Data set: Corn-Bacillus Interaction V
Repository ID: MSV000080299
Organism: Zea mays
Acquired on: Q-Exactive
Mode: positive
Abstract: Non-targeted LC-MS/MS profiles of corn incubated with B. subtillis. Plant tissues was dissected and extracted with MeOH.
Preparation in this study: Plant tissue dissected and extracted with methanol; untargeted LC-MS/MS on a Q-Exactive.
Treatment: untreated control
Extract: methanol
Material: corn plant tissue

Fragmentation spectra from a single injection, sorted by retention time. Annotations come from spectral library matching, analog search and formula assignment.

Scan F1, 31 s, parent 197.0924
above 40% of base peak: [140.0707 [C7H10NO2+ loss of C2H3NO]]
10-40%: [180.0657 [C9H10NO3+ loss of NH3],197.0923 [C9H13N2O3+ precursor]]
below 10%: [141.0743,150.0552 [C8H8NO2+ loss of CH5NO],162.0551 [C9H8NO2+ loss of H2O + NH3],170.0814 [C8H12NO3+ loss of HCN]]
Result: Ion formula C9H13N2O3+; adduct and structure open. Estimated probability 0.99.

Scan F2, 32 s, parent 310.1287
above 40% of base peak: [136.0758 [C8H10NO+ loss of C7H10O5],150.0551 [C8H8NO2+ loss of C7H12O4],165.0548 [C9H9O3+ loss of C6H11NO3]]
10-40%: [84.0446 [C4H6NO+],85.0286 [C4H5O2+],182.0813 [C9H12NO3+ loss of C6H8O3]]
below 10%: [123.0442 [C7H7O2+ loss of C8H13NO4],127.0391 [C6H7O3+ loss of C9H13NO3],147.0443 [C9H7O2+ loss of C6H13NO4],265.1183]
Result: Ion formula C15H20NO6+; adduct and structure open. Likely class: Carboxylic acids and derivatives. Estimated probability 1.00.

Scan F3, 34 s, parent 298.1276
above 40% of base peak: [234.1127 [C13H16NO3+ loss of CH2O2 + H2O],262.1073 [C14H16NO4+ loss of 2 H2O],280.1177 [C14H18NO5+ loss of H2O]]
10-40%: [120.0809 [C8H10N+ loss of C6H10O6],132.0810 [C9H10N+ loss of C5H10O6],198.0913 [C13H12NO+ loss of CH8O5],216.1022 [C13H14NO2+ loss of CH6O4],235.1158,263.1105,281.1205]
Result: C14H20NO6+; most likely C14H19NO6 as [M+H]+. No structure assigned. Likely class: Carboxylic acids and derivatives. Estimated probability 0.95.
Candidates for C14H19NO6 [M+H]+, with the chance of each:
- O=C(O)C(Cc1ccccc1)NCC1(O)OCC(O)C1O (24%)
- O=C(O)C(Cc1ccccc1)NCC(=O)C(O)C(O)CO (19%)
- none of these (57%)

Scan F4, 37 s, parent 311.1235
above 40% of base peak: [136.0759 [C8H10NO+ tyrosine immonium],150.0551,165.0549 [C9H9O3+ (piece *C(Cc1ccc(O)cc1)C(=O)O)],182.0814 [C9H12NO3+ loss of C5H7NO3]]
10-40%: [84.0446 [C4H6NO+],123.0442 [C7H7O2+ loss of C7H12N2O4],130.0500 [C5H8NO3+ loss of C9H11NO3],147.0443 [C9H7O2+ loss of C5H12N2O4],166.0585,202.0864 [C12H12NO2+ loss of C2H7NO4]]
Result: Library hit: Glutamyltyrosine; C14H18N2O6; [M+H]+; NC(CCC(O)=NC(Cc1ccc(O)cc1)C(=O)O)C(=O)O. Belongs to Carboxylic acids and derivatives.

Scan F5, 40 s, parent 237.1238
above 40% of base peak: [163.0391 [C9H7O3+ loss of C3H10N2],220.0972 [C12H14NO3+ loss of NH3]]
10-40%: [152.0589 [C7H8N2O2+•],166.0525,192.1018 [C11H14NO2+ loss of CH3NO],221.1004,237.1241 [C12H17N2O3+ precursor]]
below 10%: [75.0927 [C3H11N2+ loss of C9H6O3],164.0425,213.9227]
Result: C12H17N2O3+; most likely C12H16N2O3 as [M+H]+. No structure assigned. Likely class: Cinnamic acids and derivatives. Estimated probability 0.98.
Candidates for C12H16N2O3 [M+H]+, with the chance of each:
- N-(3-aminopropyl)-3-(3,4-dihydroxyphenyl)prop-2-enamide, NCCCNC(=O)C=Cc1ccc(O)c(O)c1 (in silico) (15%)
- none of these (85%)

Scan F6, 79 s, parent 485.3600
above 40% of base peak: [102.0914 [C5H12NO+],184.1702 [C11H22NO+],485.3592 [C26H49N2O6+ precursor]]
10-40%: [140.0695,385.2748 [C25H37O3+ loss of CH12N2O3]]
below 10%: [90.9771,206.1167 [C12H16NO2+],371.1331,419.0139,472.5646]
Result: C26H49N2O6+; most likely C26H48N2O6 as [M+H]+. No structure assigned. Estimated probability 0.94.
Candidates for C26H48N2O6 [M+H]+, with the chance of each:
- CC1(C)CC(OC(=O)CCC(=O)OC2CC(C)(C)N(CCO)C(C)(C)C2)CC(C)(C)N1CCO (49%)
- CCON1C(C)(C)CC(OC(=O)CCC(=O)OC2CC(C)(C)N(OCC)C(C)(C)C2)CC1(C)C (5%)
- none of these (46%)

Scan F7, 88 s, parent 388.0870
above 40% of base peak: [163.0391 [C9H7O3+]]
10-40%: [140.0683,164.0429]
below 10%: [145.0302,182.0468,210.0397 [C9H8NO5+ loss of C6H10O6]]
Result: Ion formula C15H18NO11+; adduct and structure open. Estimated probability 0.99.

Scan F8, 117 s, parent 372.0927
above 40% of base peak: [147.0441 [C9H7O2+]]
10-40%: [148.0474,166.0499 [C8H8NO3+],194.0448 [C9H8NO4+ loss of C6H10O6]]
below 10%: [119.0492 [C8H7O+]]
Result: Ion formula probably C15H18NO10+. Estimated probability 0.52.

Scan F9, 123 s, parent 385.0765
above 40% of base peak: [145.0285 [C9H5O2+],177.0547 [C10H9O3+]]
10-40%: [178.0584]
below 10%: [117.0335 [C8H5O+],146.0317,163.0390 [C9H7O3+],298.0230]
Result: C16H17O11+; most likely C16H16O11 as [M+H]+. No structure assigned. Estimated probability 0.98.
Candidates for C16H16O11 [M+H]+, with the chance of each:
- 2-Feruloylhydroxycitric acid, COc1cc(C=CC(=O)OC(C(=O)O)C(O)(CC(=O)O)C(=O)O)ccc1O (43%)
- COc1cc(C=CC(=O)C(O)(C(=O)O)C(O)(CC(=O)O)C(=O)O)ccc1O (4%)
- none of these (53%)

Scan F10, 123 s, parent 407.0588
above 40% of base peak: [177.0547 [C10H9O3+],199.0366 [C10H8NaO3+]]
10-40%: [145.0285 [C9H5O2+],178.0583,200.0399,231.0112 [C6H8NaO8+ loss of C10H8O3]]
below 10%: [85.0285 [C4H5O2+],117.0335 [C8H5O+],146.0318]
Result: C16H16NaO11+; most likely C16H16O11 as [M+Na]+. No structure assigned. Estimated probability 0.99.
Candidates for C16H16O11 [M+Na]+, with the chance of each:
- 2-Feruloylhydroxycitric acid, COc1cc(C=CC(=O)OC(C(=O)O)C(O)(CC(=O)O)C(=O)O)ccc1O (45%)
- none of these (55%)

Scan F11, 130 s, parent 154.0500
above 40% of base peak: [113.9637,136.0394 [C7H6NO2+ loss of H2O],154.0499 [C7H8NO3+ precursor]]
10-40%: [90.9477,92.0495 [C6H6N+ loss of CH2O3],95.0128 [C5H3O2+ loss of C2H5NO],108.0444 [C6H6NO+ loss of CH2O2],131.9743,137.0430,144.0171]
Result: C7H8NO3+; most likely C7H7NO3 as [M+H]+. No structure assigned. Estimated probability 0.96.

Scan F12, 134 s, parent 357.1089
above 40% of base peak: [123.0442 [C7H7O2+],193.0609 [C9H9N2O3+ loss of C9H8O3],311.1022 [C17H15N2O4+ loss of CH2O2],329.1131 [C17H17N2O5+ loss of CO],357.1089 [C18H17N2O6+ precursor]]
10-40%: [119.0492 [C8H7O+],136.0394 [C7H6NO2+],147.0442 [C9H7O2+],165.0547 [C9H9O3+ loss of C9H8N2O3],166.0520 [C11H6N2+•]]
Result: C18H17N2O6+; most likely C18H16N2O6 as [M+H]+. No structure assigned. Estimated probability 0.80.

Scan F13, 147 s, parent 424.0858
above 40% of base peak: [213.0371 [C7H10NaO6+],224.0552 [C10H10NO5+]]
10-40%: [138.0560 [C7H8NO2+],169.0487 [C8H9O4+],180.0403,231.0515,259.0449 [C10H11O8+ loss of C6H8NNaO3],395.0658]
below 10%: [214.0435,227.1307]
Result: C16H19NNaO11+; most likely C16H19NO11 as [M+Na]+. No structure assigned. This ion alone may not settle the call. Estimated probability 0.91.

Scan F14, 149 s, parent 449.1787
above 40% of base peak: [287.1249 [C15H20NaO4+ loss of C6H10O5],449.1782 [C21H30NaO9+ precursor]]
10-40%: [288.1284]
below 10%: [158.9988,166.0503,177.0096,219.0206]
Result: C21H30NaO9+; most likely C21H30O9 as [M+Na]+. No structure assigned. Estimated probability 0.91.

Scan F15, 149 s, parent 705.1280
above 40% of base peak: [353.0638 [C17H14NaO7+]]
10-40%: [354.0728,529.1046]
below 10%: [82.1016,142.1364,199.0233 [C8H7O6+],354.0338]
Result: Ion formula C29H30NaO19+; adduct and structure open. Estimated probability 0.99.

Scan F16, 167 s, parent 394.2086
above 40% of base peak: [152.0567 [C5H6N5O+]]
10-40%: [194.0451 [C9H8NO4+],362.1875,394.2077 [C18H28N5O5+ precursor]]
below 10%: [185.0429,378.2186]
Result: C18H28N5O5+; most likely C18H27N5O5 as [M+H]+. No structure assigned. Estimated probability 0.95.
Candidates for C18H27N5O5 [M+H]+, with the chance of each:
- CCCCCCCC(=O)Nc1nc2c(ncn2C2CC(O)C(CO)O2)c(=O)[nH]1 (in silico) (15%)
- CCCCCCCC(=O)C1(n2cnc3c(=O)[nH]c(N)nc32)CC(O)C(CO)O1 (4%)
- Nc1nc2c(ncn2CCC(CO)(CO)COC(=O)C2CCCCC2)c(=O)[nH]1 (4%)
- none of these (77%)

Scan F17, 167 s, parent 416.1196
above 40% of base peak: [166.0500 [C8H8NO3+]]
10-40%: [167.0557,194.0448 [C9H8NO4+],208.0603 [C10H10NO4+]]
below 10%: [95.0502 [C6H7O+],120.0459,123.0453,127.0402,149.0491,165.0444]
Result: C17H22NO11+; most likely C17H21NO11 as [M+H]+. No structure assigned. Estimated probability 0.94.

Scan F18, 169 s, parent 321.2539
above 40% of base peak: [84.0809 [C5H10N+],321.2533 [C19H33N2O2+ precursor]]
below 10%: [84.9603,85.0847,85.9417,152.0584,163.0413,166.0514,228.9166,264.1984]
Result: Ion formula C19H33N2O2+; adduct and structure open. Estimated probability 0.92.

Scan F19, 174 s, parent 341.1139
above 40% of base peak: [166.0500 [C8H8NO3+ loss of C10H9NO2],295.1072 [C17H15N2O3+ loss of CH2O2],313.1175 [C17H17N2O4+ loss of CO],341.1135 [C18H17N2O5+ precursor]]
10-40%: [103.0543 [C8H7+],130.0652 [C9H8N+],131.0492 [C9H7O+],269.1282 [C16H17N2O2+ loss of C2O3],296.1124,314.1206]
Result: Ion formula probably C18H17N2O5+. Estimated probability 0.56.

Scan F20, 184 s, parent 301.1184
above 40% of base peak: [241.0971 [C14H13N2O2+ loss of C2H4O2],255.1127 [C15H15N2O2+ loss of CH2O2],283.1074 [C16H15N2O3+ loss of H2O]]
10-40%: [227.1180 [C14H15N2O+ loss of C2H2O3],256.1201 [C15H16N2O2+•],284.1121,301.1186 [C16H17N2O4+ precursor]]
below 10%: [213.1056,240.0932,242.1009]
Result: Ion formula C16H17N2O4+; adduct and structure open. Estimated probability 1.00.

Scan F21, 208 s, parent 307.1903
above 40% of base peak: [81.0708 [C6H9+],97.0658 [C6H9O+],307.1929 [C18H27O4+ precursor]]
10-40%: [79.0550 [C6H7+],97.1020 [C7H13+],107.0864 [C8H11+],109.0659 [C7H9O+ loss of C11H18O3],119.0867,121.0664,289.1815 [C18H25O3+ loss of H2O]]
Result: Ion formula C18H27O4+; adduct and structure open. Estimated probability 0.94.

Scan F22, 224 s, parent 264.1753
above 40% of base peak: [91.0544 [C7H7+ loss of C12H15N],105.0711,117.0699 [C9H9+ loss of C10H13N],233.1325 [C18H17+ loss of CH5N],264.1756 [C19H22N+ precursor]]
10-40%: [87.0451,166.0523,191.0880,234.1401 [C18H18+•]]
below 10%: [102.0923]
Result: Ion formula C19H22N+; adduct and structure open. Estimated probability 1.00.

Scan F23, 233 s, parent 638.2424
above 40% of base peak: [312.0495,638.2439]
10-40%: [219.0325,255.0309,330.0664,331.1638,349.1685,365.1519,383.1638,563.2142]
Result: No confident match or formula.

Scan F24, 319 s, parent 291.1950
above 40% of base peak: [291.1956 [C18H27O3+ precursor]]
below 10%: [79.0545 [C6H7+],81.0700 [C6H9+],93.0700 [C7H9+ loss of C11H18O3],95.0856 [C7H11+ loss of C11H16O3],107.0857 [C8H11+ loss of C10H16O3],119.0857 [C9H11+ loss of C9H16O3],121.1013 [C9H13+ loss of C9H14O3],135.1169 [C10H15+ loss of C8H12O3],273.1845]
Result: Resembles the [M+H-H2O]+ spectrum of FA 18:3;O (m/z 277.2162); the precursor differs by +O -H2. 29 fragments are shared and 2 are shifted. That gives C18H27O3+. Suggests CH2 oxidized to a carbonyl. The formula is firmer than the structure.

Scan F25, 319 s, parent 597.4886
above 40% of base peak: [79.0544 [C6H7+],81.0701 [C6H9+],93.0700 [C7H9+],95.0856 [C7H11+],107.0856 [C8H11+],109.1013 [C8H13+],121.1013 [C9H13+],597.4880 [C39H65O4+ precursor]]
10-40%: [119.0856 [C9H11+],133.1012 [C10H13+]]
Result: Ion formula C39H65O4+; adduct and structure open. Likely class: Glycerolipids. Estimated probability 1.00.

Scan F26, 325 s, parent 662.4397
above 40% of base peak: [521.4202 [C32H57O5+ loss of C2H8NO4P],522.4238]
10-40%: [81.0701 [C6H9+],83.0857 [C6H11+],95.0856 [C7H11+],107.0857 [C8H11+],121.1028,149.1326 [C11H17+],167.1432 [C11H19O+],241.1800 [C14H25O3+]]
Result: Ion formula C34H65NO9P+; adduct and structure open. Likely class: Glycerophospholipids. Estimated probability 0.97.

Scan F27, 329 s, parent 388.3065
above 40% of base peak: [133.1013 [C10H13+],151.1120 [C10H15O+],183.1380 [C11H19O2+],215.1645 [C12H23O3+ loss of C9H19NO2]]
10-40%: [81.0701 [C6H9+],91.0543 [C7H7+],123.1167 [C9H15+],132.0658,201.1485 [C11H21O3+ loss of C10H21NO2],307.2262 [C19H31O3+ loss of C2H11NO2]]
Result: Ion formula C21H42NO5+; adduct and structure open. Estimated probability 0.93.

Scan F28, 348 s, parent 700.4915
above 40% of base peak: [571.4725 [C37H63O4+ loss of CH8NO4P],572.4757]
10-40%: [81.0701 [C6H9+],83.0857 [C6H11+],93.0699 [C7H9+],95.0855 [C7H11+],97.1013 [C7H13+],121.1012 [C9H13+],169.0262 [C4H10O5P+],573.4827]
Result: C38H71NO8P+; most likely C38H67O8P as [M+NH4]+. No structure assigned. Estimated probability 0.90.
Candidates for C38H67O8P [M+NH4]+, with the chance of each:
- CCC=CCC=CCC=CCCCCCCCC(=O)OC(COC(=O)CCCCCCCC=CCCCCCC)COP(=O)(O)OC (30%)
- CCC=CCC=CCC=CCC=CCCCCCCC(=O)OC(COC(=O)CCCCCCCCCCCCC)COP(=O)(O)OC (4%)
- CCC=CCC=CCC=CCCCCCCCC(=O)OCC(COP(=O)(O)OC)OC(=O)CCCCCCCC=CCCCCCC (in silico) (3%)
- none of these (63%)
